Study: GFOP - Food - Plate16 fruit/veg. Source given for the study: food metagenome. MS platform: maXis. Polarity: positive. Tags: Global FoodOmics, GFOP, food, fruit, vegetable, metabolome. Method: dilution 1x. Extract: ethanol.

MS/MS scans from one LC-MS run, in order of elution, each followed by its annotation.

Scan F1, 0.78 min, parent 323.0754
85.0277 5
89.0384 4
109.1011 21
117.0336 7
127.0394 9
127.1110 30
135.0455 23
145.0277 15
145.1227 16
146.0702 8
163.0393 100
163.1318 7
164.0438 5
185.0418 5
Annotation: Ion C13H16NaO8+, likely [M+Na]+ of C13H16O8; structure open. Another ion of the same compound would help confirm this. (p = 0.90).
Peaks:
185.0418 C6H10NaO5+
163.0393 C9H7O3+
145.0277 C9H5O2+
127.0394 C6H7O3+
117.0336 C8H5O+
109.1011 C8H13+
89.0384 C7H5+
85.0277 C4H5O2+

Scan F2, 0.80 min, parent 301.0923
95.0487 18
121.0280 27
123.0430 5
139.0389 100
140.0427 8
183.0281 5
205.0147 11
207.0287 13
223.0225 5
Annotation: Ion C13H17O8+, likely [M+H]+ of C13H16O8; structure open. (p = 0.94).
Chance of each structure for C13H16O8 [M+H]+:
Benzoic acid + 1O, O-Hex, O=C(O)c1ccc(OC2OC(CO)C(O)C(O)C2O)cc1 (10%)
1-(4-Hydroxybenzoyl)glucose, O=C(OC1OC(CO)C(O)C(O)C1O)c1ccc(O)cc1 (9%)
other (81%)
Peaks:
207.0287 C10H7O5+ (C3H10O3 lost)
183.0281 C8H7O5+
139.0389 C7H7O3+
121.0280 C7H5O2+
95.0487 C6H7O+

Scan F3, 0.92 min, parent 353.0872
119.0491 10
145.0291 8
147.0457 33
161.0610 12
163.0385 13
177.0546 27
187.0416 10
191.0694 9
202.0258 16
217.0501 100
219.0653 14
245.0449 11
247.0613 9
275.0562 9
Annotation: Ion C16H17O9+, likely [M+H]+ of C16H16O9; structure open. (p = 0.94).
Peaks:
245.0449 C13H9O5+
219.0653 C12H11O4+
217.0501 C12H9O4+
202.0258 C11H6O4+•
191.0694 C11H11O3+
177.0546 C10H9O3+
163.0385 C9H7O3+
145.0291 C9H5O2+
119.0491 C8H7O+

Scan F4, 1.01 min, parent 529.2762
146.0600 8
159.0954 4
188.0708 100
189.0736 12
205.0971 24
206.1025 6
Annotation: No annotation.

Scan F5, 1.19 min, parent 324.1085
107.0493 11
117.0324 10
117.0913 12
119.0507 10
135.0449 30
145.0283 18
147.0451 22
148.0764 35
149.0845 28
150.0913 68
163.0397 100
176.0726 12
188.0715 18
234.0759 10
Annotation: Ion formula C15H18NO7+; adduct and structure open. (p = 0.91).
Peaks:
234.0759 C12H12NO4+ (C3H6O3 lost)
188.0715 C11H10NO2+
163.0397 C9H7O3+
150.0913 C9H12NO+
148.0764 C9H10NO+
145.0283 C9H5O2+
135.0449 C8H7O2+
117.0913 C6H13O2+
117.0324 C8H5O+
107.0493 C7H7O+
